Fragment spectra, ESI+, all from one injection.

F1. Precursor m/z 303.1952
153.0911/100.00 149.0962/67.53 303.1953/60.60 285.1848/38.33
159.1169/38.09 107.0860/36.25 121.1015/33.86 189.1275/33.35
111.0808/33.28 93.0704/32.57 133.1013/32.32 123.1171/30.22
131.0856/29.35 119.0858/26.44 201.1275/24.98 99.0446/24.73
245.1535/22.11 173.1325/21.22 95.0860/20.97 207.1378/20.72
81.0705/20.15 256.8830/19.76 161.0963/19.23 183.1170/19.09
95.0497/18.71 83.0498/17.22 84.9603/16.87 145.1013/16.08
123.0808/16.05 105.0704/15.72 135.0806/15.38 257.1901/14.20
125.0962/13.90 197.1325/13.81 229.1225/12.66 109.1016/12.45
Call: Composition C19H27O3+; not identified further. It comes off at 13.3 min.
Peaks: 303.1953 C19H27O3+ (precursor) | 285.1848 C19H25O2+ loss of H2O | 257.1901 C18H25O+ loss of CH2O2 | 245.1535 C16H21O2+ loss of C3H6O | 229.1225 C15H17O2+ loss of C4H10O | 207.1378 C13H19O2+ loss of C6H8O | 201.1275 C14H17O+ | 197.1325 C15H17+ | 189.1275 C13H17O+ | 183.1170 C14H15+ | 173.1325 C13H17+ | 161.0963 C11H13O+ | 159.1169 C12H15+ | 153.0911 C9H13O2+ | 131.0856 C10H11+ | 125.0962 C8H13O+ | 123.1171 C9H15+ | 119.0858 C9H11+ | 111.0808 C7H11O+ | 109.1016 C8H13+ | 107.0860 C8H11+ | 105.0704 C8H9+ | 99.0446 C5H7O2+ | 95.0860 C7H11+ | 95.0497 C6H7O+ | 93.0704 C7H9+ | 83.0498 C5H7O+ | 81.0705 C6H9+

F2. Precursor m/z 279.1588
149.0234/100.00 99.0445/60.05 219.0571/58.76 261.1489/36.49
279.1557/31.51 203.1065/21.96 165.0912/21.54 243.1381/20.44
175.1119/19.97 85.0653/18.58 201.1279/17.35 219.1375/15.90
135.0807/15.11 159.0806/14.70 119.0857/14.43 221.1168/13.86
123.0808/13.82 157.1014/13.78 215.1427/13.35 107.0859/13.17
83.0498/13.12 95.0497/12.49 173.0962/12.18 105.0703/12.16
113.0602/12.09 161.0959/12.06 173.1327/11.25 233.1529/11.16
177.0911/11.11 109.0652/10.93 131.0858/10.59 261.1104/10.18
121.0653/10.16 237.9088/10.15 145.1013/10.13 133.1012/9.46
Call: Ion C16H23O4+, likely [M+H]+ of C16H22O4; structure open. It comes off at 13.4 min.
Peaks: 261.1489 C16H21O3+ loss of H2O | 243.1381 C16H19O2+ loss of 2 H2O | 233.1529 C15H21O2+ loss of CH2O2 | 221.1168 C13H17O3+ loss of C3H6O | 219.1375 C14H19O2+ loss of C2H4O2 | 215.1427 C15H19O+ loss of CH2O2 + H2O | 203.1065 C13H15O2+ loss of C3H8O2 | 201.1279 C14H17O+ loss of C2H6O3 | 177.0911 C11H13O2+ | 175.1119 C12H15O+ | 173.1327 C13H17+ | 173.0962 C12H13O+ | 165.0912 C10H13O2+ | 161.0959 C11H13O+ | 159.0806 C11H11O+ | 157.1014 C12H13+ | 149.0234 C8H5O3+ | 131.0858 C10H11+ | 121.0653 C8H9O+ | 119.0857 C9H11+ | 113.0602 C6H9O2+ | 109.0652 C7H9O+ | 107.0859 C8H11+ | 105.0703 C8H9+ | 99.0445 C5H7O2+ | 95.0497 C6H7O+ | 85.0653 C5H9O+ | 83.0498 C5H7O+

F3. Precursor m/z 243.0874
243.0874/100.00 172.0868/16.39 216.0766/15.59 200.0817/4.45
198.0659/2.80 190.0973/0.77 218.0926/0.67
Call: [M+H]+, C12H10N4O2, Cc1cc2nc3[nH]c(=O)[nH]c(=O)c3nc2cc1C, lumichrome [level 2]. Compound class: Pteridines and derivatives. It comes off at 13.4 min.
Peaks: 243.0874 C12H11N4O2+ (precursor) | 216.0766 C11H10N3O2+ loss of HCN | 200.0817 C11H10N3O+ loss of HNCO | 198.0659 C11H8N3O+ loss of CH3NO | 172.0868 C10H10N3+ loss of C2HNO2

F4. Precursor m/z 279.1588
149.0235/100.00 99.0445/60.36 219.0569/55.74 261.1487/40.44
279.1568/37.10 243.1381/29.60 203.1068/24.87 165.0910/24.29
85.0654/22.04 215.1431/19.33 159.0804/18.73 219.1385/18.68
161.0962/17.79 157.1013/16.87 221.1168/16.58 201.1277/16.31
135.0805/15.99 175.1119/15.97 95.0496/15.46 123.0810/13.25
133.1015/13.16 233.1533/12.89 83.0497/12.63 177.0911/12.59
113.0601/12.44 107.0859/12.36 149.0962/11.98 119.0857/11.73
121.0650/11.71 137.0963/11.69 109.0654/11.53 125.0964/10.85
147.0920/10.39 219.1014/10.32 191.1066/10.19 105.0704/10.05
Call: Ion C16H23O4+, likely [M+H]+ of C16H22O4; structure open. It comes off at 13.3 min.
Peaks: 279.1568 C16H23O4+ (precursor) | 261.1487 C16H21O3+ loss of H2O | 243.1381 C16H19O2+ loss of 2 H2O | 233.1533 C15H21O2+ loss of CH2O2 | 221.1168 C13H17O3+ loss of C3H6O | 219.1385 C14H19O2+ loss of C2H4O2 | 219.1014 C13H15O3+ loss of C3H8O | 215.1431 C15H19O+ loss of CH2O2 + H2O | 203.1068 C13H15O2+ loss of C3H8O2 | 201.1277 C14H17O+ loss of C2H6O3 | 191.1066 C12H15O2+ loss of C4H8O2 | 177.0911 C11H13O2+ | 175.1119 C12H15O+ | 165.0910 C10H13O2+ | 161.0962 C11H13O+ | 159.0804 C11H11O+ | 157.1013 C12H13+ | 149.0235 C8H5O3+ | 137.0963 C9H13O+ | 125.0964 C8H13O+ | 121.0650 C8H9O+ | 119.0857 C9H11+ | 113.0601 C6H9O2+ | 109.0654 C7H9O+ | 107.0859 C8H11+ | 105.0704 C8H9+ | 99.0445 C5H7O2+ | 95.0496 C6H7O+ | 85.0654 C5H9O+ | 83.0497 C5H7O+
Chance of each structure for C16H22O4 [M+H]+: Dibutyl phthalate, CCCCOC(=O)c1ccccc1C(=O)OCCCC, p=0.16 | Truncateol S, C=C(C)C=C=C1CC2OC(C(C)(C)O)CC23OC3C1O, p=0.04 | other, p=0.80

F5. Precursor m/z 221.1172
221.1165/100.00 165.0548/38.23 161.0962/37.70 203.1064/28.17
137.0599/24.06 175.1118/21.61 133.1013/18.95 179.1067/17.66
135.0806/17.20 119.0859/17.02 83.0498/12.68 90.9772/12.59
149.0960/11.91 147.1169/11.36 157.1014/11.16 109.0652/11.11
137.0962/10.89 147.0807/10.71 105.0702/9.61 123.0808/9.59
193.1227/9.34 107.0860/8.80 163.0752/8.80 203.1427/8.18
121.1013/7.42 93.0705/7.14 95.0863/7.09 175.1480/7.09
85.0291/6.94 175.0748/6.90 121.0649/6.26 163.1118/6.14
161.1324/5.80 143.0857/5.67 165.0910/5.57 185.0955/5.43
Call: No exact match. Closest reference: Eremofortin B, CC(C)=C1CC2(C)C(=CC1=O)C1OC1C(O)C2C ([M+H]+ 249.1485), shifted by -28.0313 (-C2H4). Likely C13H16O3, observed as [M+H]+. The link is tentative. It comes off at 13.4 min.
Peaks: 221.1165 C13H17O3+ (precursor) | 203.1064 C13H15O2+ loss of H2O | 193.1227 C12H17O2+ loss of CO | 185.0955 C13H13O+ loss of 2 H2O | 179.1067 C11H15O2+ loss of C2H2O | 175.1118 C12H15O+ loss of CH2O2 | 165.0548 C9H9O3+ loss of C4H8 | 163.1118 C11H15O+ loss of C2H2O2 | 163.0752 C10H11O2+ loss of C3H6O | 161.0962 C11H13O+ loss of C2H4O2 | 157.1014 C12H13+ loss of CH2O2 + H2O | 147.1169 C11H15+ loss of C2H2O3 | 147.0807 C10H11O+ loss of C3H6O2 | 143.0857 C11H11+ loss of C2H6O3 | 137.0962 C9H13O+ loss of C4H4O2 | 137.0599 C8H9O2+ loss of C5H8O | 121.0649 C8H9O+ | 119.0859 C9H11+ | 109.0652 C7H9O+ | 107.0860 C8H11+ | 105.0702 C8H9+ | 95.0863 C7H11+ | 93.0705 C7H9+

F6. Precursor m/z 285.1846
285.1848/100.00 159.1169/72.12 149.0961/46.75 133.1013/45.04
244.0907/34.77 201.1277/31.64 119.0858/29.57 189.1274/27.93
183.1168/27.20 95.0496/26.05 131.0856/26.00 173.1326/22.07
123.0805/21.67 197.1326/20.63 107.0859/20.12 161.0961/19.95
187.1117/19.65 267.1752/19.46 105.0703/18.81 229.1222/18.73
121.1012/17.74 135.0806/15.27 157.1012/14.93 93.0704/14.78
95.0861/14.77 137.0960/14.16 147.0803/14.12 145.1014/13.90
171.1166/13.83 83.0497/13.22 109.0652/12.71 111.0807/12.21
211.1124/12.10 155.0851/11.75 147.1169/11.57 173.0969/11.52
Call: Composition C19H25O2+; not identified further. Possibly an in-source product of F1. It comes off at 13.4 min.
Peaks: 285.1848 C19H25O2+ (precursor) | 267.1752 C19H23O+ loss of H2O | 229.1222 C15H17O2+ loss of C4H8 | 211.1124 C15H15O+ loss of C4H10O | 201.1277 C14H17O+ loss of C5H8O | 197.1326 C15H17+ loss of C4H8O2 | 189.1274 C13H17O+ loss of C6H8O | 187.1117 C13H15O+ loss of C6H10O | 183.1168 C14H15+ | 173.1326 C13H17+ | 173.0969 C12H13O+ | 171.1166 C13H15+ | 161.0961 C11H13O+ | 159.1169 C12H15+ | 157.1012 C12H13+ | 155.0851 C12H11+ | 147.1169 C11H15+ | 147.0803 C10H11O+ | 137.0960 C9H13O+ | 131.0856 C10H11+ | 119.0858 C9H11+ | 111.0807 C7H11O+ | 109.0652 C7H9O+ | 107.0859 C8H11+ | 105.0703 C8H9+ | 95.0861 C7H11+ | 95.0496 C6H7O+ | 93.0704 C7H9+ | 83.0497 C5H7O+

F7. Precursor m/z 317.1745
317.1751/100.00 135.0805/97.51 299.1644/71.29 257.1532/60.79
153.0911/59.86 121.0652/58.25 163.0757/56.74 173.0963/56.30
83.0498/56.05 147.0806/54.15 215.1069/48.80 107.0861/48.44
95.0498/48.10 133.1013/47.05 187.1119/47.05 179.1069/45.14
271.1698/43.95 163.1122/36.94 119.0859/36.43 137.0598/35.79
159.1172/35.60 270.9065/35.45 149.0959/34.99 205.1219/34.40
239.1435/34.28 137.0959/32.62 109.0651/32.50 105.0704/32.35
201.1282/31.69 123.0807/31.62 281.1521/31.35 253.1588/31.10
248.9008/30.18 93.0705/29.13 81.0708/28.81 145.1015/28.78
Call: Composition C19H25O4+; not identified further. It comes off at 13.4 min.
Peaks: 317.1751 C19H25O4+ (precursor) | 299.1644 C19H23O3+ loss of H2O | 271.1698 C18H23O2+ loss of CH2O2 | 257.1532 C17H21O2+ loss of C2H4O2 | 253.1588 C18H21O+ loss of CH2O2 + H2O | 239.1435 C17H19O+ loss of C2H6O3 | 215.1069 C14H15O2+ | 205.1219 C13H17O2+ | 201.1282 C14H17O+ | 187.1119 C13H15O+ | 179.1069 C11H15O2+ | 173.0963 C12H13O+ | 163.1122 C11H15O+ | 163.0757 C10H11O2+ | 159.1172 C12H15+ | 153.0911 C9H13O2+ | 147.0806 C10H11O+ | 137.0959 C9H13O+ | 137.0598 C8H9O2+ | 121.0652 C8H9O+ | 119.0859 C9H11+ | 109.0651 C7H9O+ | 107.0861 C8H11+ | 105.0704 C8H9+ | 95.0498 C6H7O+ | 93.0705 C7H9+ | 83.0498 C5H7O+ | 81.0708 C6H9+

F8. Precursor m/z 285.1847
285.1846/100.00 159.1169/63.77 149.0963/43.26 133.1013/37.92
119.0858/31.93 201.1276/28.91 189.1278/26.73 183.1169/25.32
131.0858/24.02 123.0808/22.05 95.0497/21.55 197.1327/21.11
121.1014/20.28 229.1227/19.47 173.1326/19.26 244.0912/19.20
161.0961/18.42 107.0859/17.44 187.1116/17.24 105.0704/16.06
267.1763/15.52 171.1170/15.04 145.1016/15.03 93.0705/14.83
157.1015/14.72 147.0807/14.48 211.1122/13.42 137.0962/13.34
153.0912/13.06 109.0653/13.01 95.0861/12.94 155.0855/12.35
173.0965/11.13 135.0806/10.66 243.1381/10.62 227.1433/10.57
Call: Composition C19H25O2+; not identified further. It comes off at 13.5 min.
Peaks: 285.1846 C19H25O2+ (precursor) | 243.1381 C16H19O2+ loss of C3H6 | 229.1227 C15H17O2+ loss of C4H8 | 227.1433 C16H19O+ loss of C3H6O | 211.1122 C15H15O+ loss of C4H10O | 201.1276 C14H17O+ loss of C5H8O | 197.1327 C15H17+ loss of C4H8O2 | 189.1278 C13H17O+ loss of C6H8O | 187.1116 C13H15O+ loss of C6H10O | 183.1169 C14H15+ | 173.1326 C13H17+ | 173.0965 C12H13O+ | 171.1170 C13H15+ | 161.0961 C11H13O+ | 159.1169 C12H15+ | 157.1015 C12H13+ | 155.0855 C12H11+ | 153.0912 C9H13O2+ | 147.0807 C10H11O+ | 137.0962 C9H13O+ | 131.0858 C10H11+ | 119.0858 C9H11+ | 109.0653 C7H9O+ | 107.0859 C8H11+ | 105.0704 C8H9+ | 95.0861 C7H11+ | 95.0497 C6H7O+ | 93.0705 C7H9+

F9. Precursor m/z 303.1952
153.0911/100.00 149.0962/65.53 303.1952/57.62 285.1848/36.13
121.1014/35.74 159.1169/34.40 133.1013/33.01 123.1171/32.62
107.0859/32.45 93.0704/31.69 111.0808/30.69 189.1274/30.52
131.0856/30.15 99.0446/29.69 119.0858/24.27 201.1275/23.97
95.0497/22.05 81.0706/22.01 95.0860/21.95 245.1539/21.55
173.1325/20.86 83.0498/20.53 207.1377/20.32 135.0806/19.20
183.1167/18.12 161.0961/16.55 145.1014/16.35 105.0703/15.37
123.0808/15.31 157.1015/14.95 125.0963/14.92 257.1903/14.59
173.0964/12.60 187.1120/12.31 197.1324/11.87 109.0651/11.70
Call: Composition C19H27O3+; not identified further. It comes off at 13.4 min.
Peaks: 303.1952 C19H27O3+ (precursor) | 285.1848 C19H25O2+ loss of H2O | 257.1903 C18H25O+ loss of CH2O2 | 245.1539 C16H21O2+ loss of C3H6O | 207.1377 C13H19O2+ loss of C6H8O | 201.1275 C14H17O+ | 197.1324 C15H17+ | 189.1274 C13H17O+ | 187.1120 C13H15O+ | 183.1167 C14H15+ | 173.1325 C13H17+ | 173.0964 C12H13O+ | 161.0961 C11H13O+ | 159.1169 C12H15+ | 157.1015 C12H13+ | 153.0911 C9H13O2+ | 131.0856 C10H11+ | 125.0963 C8H13O+ | 123.1171 C9H15+ | 119.0858 C9H11+ | 111.0808 C7H11O+ | 109.0651 C7H9O+ | 107.0859 C8H11+ | 105.0703 C8H9+ | 99.0446 C5H7O2+ | 95.0860 C7H11+ | 95.0497 C6H7O+ | 93.0704 C7H9+ | 83.0498 C5H7O+ | 81.0706 C6H9+

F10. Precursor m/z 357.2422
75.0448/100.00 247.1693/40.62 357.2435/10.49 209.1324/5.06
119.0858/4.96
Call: Composition C23H33O3+; not identified further. It comes off at 13.3 min.
Peaks: 357.2435 C23H33O3+ (precursor) | 247.1693 C16H23O2+ | 209.1324 C16H17+ | 119.0858 C9H11+ | 75.0448 C3H7O2+

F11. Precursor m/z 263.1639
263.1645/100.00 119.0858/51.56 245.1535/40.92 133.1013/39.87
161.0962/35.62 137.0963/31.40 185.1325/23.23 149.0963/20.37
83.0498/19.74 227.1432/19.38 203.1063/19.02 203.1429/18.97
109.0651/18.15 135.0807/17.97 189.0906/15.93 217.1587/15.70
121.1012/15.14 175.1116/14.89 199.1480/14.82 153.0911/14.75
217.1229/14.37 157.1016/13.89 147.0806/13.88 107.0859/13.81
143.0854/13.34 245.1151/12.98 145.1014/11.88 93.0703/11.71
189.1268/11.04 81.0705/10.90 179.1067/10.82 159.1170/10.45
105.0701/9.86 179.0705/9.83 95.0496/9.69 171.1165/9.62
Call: Level 3: related to the [M+H-H2O]+ ion of Walleminone, C=C1CC(O)C(O)C(C)C(=O)CC2C1CC2(C)C, with +CO (+27.9949 Da). That gives C16H23O3+. Treat the relationship as a lead only. It comes off at 13.3 min.
Peaks: 263.1645 C16H23O3+ (precursor) | 245.1535 C16H21O2+ loss of H2O | 227.1432 C16H19O+ loss of 2 H2O | 217.1587 C15H21O+ loss of CH2O2 | 203.1429 C14H19O+ loss of C2H4O2 | 203.1063 C13H15O2+ loss of C3H8O | 199.1480 C15H19+ loss of CH2O2 + H2O | 189.1268 C13H17O+ loss of C3H6O2 | 189.0906 C12H13O2+ loss of C4H10O | 179.1067 C11H15O2+ loss of C5H8O | 175.1116 C12H15O+ loss of C4H8O2 | 171.1165 C13H15+ loss of C3H8O3 | 161.0962 C11H13O+ | 159.1170 C12H15+ | 157.1016 C12H13+ | 147.0806 C10H11O+ | 143.0854 C11H11+ | 137.0963 C9H13O+ | 119.0858 C9H11+ | 109.0651 C7H9O+ | 107.0859 C8H11+ | 105.0701 C8H9+ | 95.0496 C6H7O+ | 93.0703 C7H9+ | 83.0498 C5H7O+ | 81.0705 C6H9+

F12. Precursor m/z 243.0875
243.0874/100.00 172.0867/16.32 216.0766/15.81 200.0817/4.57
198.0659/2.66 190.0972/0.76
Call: lumichrome, C12H10N4O2, [M+H]+, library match (level 2). SMILES Cc1cc2nc3[nH]c(=O)[nH]c(=O)c3nc2cc1C. Belongs to Organoheterocyclic compounds > Pteridines and derivatives. It comes off at 13.3 min.
Peaks: 243.0874 C12H11N4O2+ (precursor) | 216.0766 C11H10N3O2+ loss of HCN | 200.0817 C11H10N3O+ loss of HNCO | 198.0659 C11H8N3O+ loss of CH3NO | 172.0867 C10H10N3+ loss of C2HNO2

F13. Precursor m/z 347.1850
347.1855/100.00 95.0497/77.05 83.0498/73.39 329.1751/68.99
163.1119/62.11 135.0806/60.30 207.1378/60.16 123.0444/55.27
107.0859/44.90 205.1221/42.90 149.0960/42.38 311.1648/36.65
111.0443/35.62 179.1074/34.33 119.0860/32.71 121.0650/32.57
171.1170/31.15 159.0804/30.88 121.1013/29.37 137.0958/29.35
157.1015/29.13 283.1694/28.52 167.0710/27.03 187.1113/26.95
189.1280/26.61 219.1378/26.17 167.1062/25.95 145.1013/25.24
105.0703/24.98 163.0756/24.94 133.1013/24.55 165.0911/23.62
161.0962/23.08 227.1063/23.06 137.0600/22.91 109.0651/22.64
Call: Composition C20H27O5+; not identified further. It comes off at 13.3 min.
Peaks: 347.1855 C20H27O5+ (precursor) | 329.1751 C20H25O4+ loss of H2O | 311.1648 C20H23O3+ loss of 2 H2O | 283.1694 C19H23O2+ loss of CH2O2 + H2O | 227.1063 C15H15O2+ | 219.1378 C14H19O2+ | 207.1378 C13H19O2+ | 205.1221 C13H17O2+ | 189.1280 C13H17O+ | 187.1113 C13H15O+ | 179.1074 C11H15O2+ | 171.1170 C13H15+ | 167.1062 C10H15O2+ | 167.0710 C9H11O3+ | 165.0911 C10H13O2+ | 163.1119 C11H15O+ | 163.0756 C10H11O2+ | 161.0962 C11H13O+ | 159.0804 C11H11O+ | 157.1015 C12H13+ | 137.0958 C9H13O+ | 137.0600 C8H9O2+ | 123.0444 C7H7O2+ | 121.0650 C8H9O+ | 119.0860 C9H11+ | 111.0443 C6H7O2+ | 109.0651 C7H9O+ | 107.0859 C8H11+ | 105.0703 C8H9+ | 95.0497 C6H7O+ | 83.0498 C5H7O+

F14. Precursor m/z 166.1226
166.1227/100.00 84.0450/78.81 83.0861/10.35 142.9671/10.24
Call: Composition C10H16NO+; not identified further. It comes off at 13.5 min.
Peaks: 166.1227 C10H16NO+ (precursor) | 84.0450 C4H6NO+ loss of C6H10 | 83.0861 C6H11+ loss of C4H5NO

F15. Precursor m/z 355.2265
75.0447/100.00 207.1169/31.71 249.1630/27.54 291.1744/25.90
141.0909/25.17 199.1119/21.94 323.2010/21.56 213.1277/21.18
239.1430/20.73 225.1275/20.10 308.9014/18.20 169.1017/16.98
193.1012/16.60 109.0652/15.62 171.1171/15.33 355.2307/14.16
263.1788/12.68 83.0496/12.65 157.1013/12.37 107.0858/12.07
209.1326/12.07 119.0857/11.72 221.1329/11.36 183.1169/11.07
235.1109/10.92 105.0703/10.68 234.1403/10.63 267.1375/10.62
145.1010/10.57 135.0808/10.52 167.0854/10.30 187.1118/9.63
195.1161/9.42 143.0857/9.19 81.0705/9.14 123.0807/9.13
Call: Composition C23H31O3+; not identified further. It comes off at 13.5 min.
Peaks: 355.2307 C23H31O3+ (precursor) | 323.2010 C22H27O2+ loss of CH4O | 291.1744 C21H23O+ loss of C2H8O2 | 267.1375 C18H19O2+ loss of C5H12O | 263.1788 C20H23+ loss of C3H8O3 | 249.1630 C19H21+ | 239.1430 C17H19O+ | 234.1403 C18H18+• | 225.1275 C16H17O+ | 221.1329 C17H17+ | 213.1277 C15H17O+ | 209.1326 C16H17+ | 207.1169 C16H15+ | 199.1119 C14H15O+ | 195.1161 C15H15+ | 193.1012 C15H13+ | 187.1118 C13H15O+ | 183.1169 C14H15+ | 171.1171 C13H15+ | 169.1017 C13H13+ | 167.0854 C13H11+ | 157.1013 C12H13+ | 143.0857 C11H11+ | 141.0909 C8H13O2+ | 119.0857 C9H11+ | 109.0652 C7H9O+ | 107.0858 C8H11+ | 105.0703 C8H9+ | 83.0496 C5H7O+ | 81.0705 C6H9+ | 75.0447 C3H7O2+

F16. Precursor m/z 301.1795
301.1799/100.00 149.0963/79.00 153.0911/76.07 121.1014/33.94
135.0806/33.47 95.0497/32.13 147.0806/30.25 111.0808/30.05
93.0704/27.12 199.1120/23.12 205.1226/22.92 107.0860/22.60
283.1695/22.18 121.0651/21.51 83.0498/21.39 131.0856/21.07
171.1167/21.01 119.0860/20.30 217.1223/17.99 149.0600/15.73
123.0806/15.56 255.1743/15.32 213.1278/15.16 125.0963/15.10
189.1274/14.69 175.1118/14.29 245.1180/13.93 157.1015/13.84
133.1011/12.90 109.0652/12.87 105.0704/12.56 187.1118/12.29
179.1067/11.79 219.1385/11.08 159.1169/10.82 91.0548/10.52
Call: Composition C19H25O3+; not identified further. It comes off at 13.4 min.
Peaks: 301.1799 C19H25O3+ (precursor) | 283.1695 C19H23O2+ loss of H2O | 255.1743 C18H23O+ loss of CH2O2 | 245.1180 C15H17O3+ loss of C4H8 | 219.1385 C14H19O2+ loss of C5H6O | 217.1223 C14H17O2+ loss of C5H8O | 213.1278 C15H17O+ loss of C4H8O2 | 205.1226 C13H17O2+ loss of C6H8O | 199.1120 C14H15O+ | 189.1274 C13H17O+ | 187.1118 C13H15O+ | 179.1067 C11H15O2+ | 175.1118 C12H15O+ | 171.1167 C13H15+ | 159.1169 C12H15+ | 157.1015 C12H13+ | 153.0911 C9H13O2+ | 149.0600 C9H9O2+ | 147.0806 C10H11O+ | 131.0856 C10H11+ | 125.0963 C8H13O+ | 121.0651 C8H9O+ | 119.0860 C9H11+ | 111.0808 C7H11O+ | 109.0652 C7H9O+ | 107.0860 C8H11+ | 105.0704 C8H9+ | 95.0497 C6H7O+ | 93.0704 C7H9+ | 91.0548 C7H7+ | 83.0498 C5H7O+

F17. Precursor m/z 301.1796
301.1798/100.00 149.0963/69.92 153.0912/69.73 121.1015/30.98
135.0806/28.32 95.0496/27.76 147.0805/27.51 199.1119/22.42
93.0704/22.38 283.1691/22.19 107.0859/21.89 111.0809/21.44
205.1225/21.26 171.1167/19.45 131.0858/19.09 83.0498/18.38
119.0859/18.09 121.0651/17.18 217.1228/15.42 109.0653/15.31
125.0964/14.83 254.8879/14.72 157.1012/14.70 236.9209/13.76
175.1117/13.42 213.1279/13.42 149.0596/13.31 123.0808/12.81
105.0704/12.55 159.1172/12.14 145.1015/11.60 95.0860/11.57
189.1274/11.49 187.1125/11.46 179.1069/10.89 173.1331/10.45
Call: Composition C19H25O3+; not identified further. It comes off at 13.3 min.
Peaks: 301.1798 C19H25O3+ (precursor) | 283.1691 C19H23O2+ loss of H2O | 217.1228 C14H17O2+ loss of C5H8O | 213.1279 C15H17O+ loss of C4H8O2 | 205.1225 C13H17O2+ loss of C6H8O | 199.1119 C14H15O+ | 189.1274 C13H17O+ | 187.1125 C13H15O+ | 179.1069 C11H15O2+ | 175.1117 C12H15O+ | 173.1331 C13H17+ | 171.1167 C13H15+ | 159.1172 C12H15+ | 157.1012 C12H13+ | 153.0912 C9H13O2+ | 149.0596 C9H9O2+ | 147.0805 C10H11O+ | 131.0858 C10H11+ | 125.0964 C8H13O+ | 121.0651 C8H9O+ | 119.0859 C9H11+ | 111.0809 C7H11O+ | 109.0653 C7H9O+ | 107.0859 C8H11+ | 105.0704 C8H9+ | 95.0860 C7H11+ | 95.0496 C6H7O+ | 93.0704 C7H9+ | 83.0498 C5H7O+

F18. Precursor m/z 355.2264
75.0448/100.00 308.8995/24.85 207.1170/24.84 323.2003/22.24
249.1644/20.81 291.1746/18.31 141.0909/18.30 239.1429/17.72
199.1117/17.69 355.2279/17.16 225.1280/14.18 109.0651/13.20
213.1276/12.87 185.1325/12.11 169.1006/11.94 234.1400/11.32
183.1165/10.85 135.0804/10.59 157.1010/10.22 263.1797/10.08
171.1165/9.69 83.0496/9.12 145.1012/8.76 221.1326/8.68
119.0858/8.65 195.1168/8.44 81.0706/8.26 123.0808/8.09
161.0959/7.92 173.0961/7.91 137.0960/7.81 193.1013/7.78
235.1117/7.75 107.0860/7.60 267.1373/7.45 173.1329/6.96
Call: Composition C23H31O3+; not identified further. It comes off at 13.4 min.
Peaks: 355.2279 C23H31O3+ (precursor) | 323.2003 C22H27O2+ loss of CH4O | 291.1746 C21H23O+ loss of C2H8O2 | 267.1373 C18H19O2+ loss of C5H12O | 263.1797 C20H23+ loss of C3H8O3 | 249.1644 C19H21+ | 239.1429 C17H19O+ | 234.1400 C18H18+• | 225.1280 C16H17O+ | 221.1326 C17H17+ | 213.1276 C15H17O+ | 207.1170 C16H15+ | 199.1117 C14H15O+ | 195.1168 C15H15+ | 193.1013 C15H13+ | 185.1325 C14H17+ | 183.1165 C14H15+ | 173.1329 C13H17+ | 173.0961 C12H13O+ | 171.1165 C13H15+ | 169.1006 C13H13+ | 161.0959 C11H13O+ | 157.1010 C12H13+ | 141.0909 C8H13O2+ | 137.0960 C9H13O+ | 119.0858 C9H11+ | 109.0651 C7H9O+ | 107.0860 C8H11+ | 83.0496 C5H7O+ | 81.0706 C6H9+ | 75.0448 C3H7O2+

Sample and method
Source given for the study: Bacillariophyta
MS platform: Q Exactive
Preparation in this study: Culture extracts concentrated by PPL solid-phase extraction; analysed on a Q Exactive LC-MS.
Study design: The design appears to include several culture groups (coded 1, 2 and C) with blanks and a pooled QC.
Sample metadata: extract: PPL solid-phase extraction
Data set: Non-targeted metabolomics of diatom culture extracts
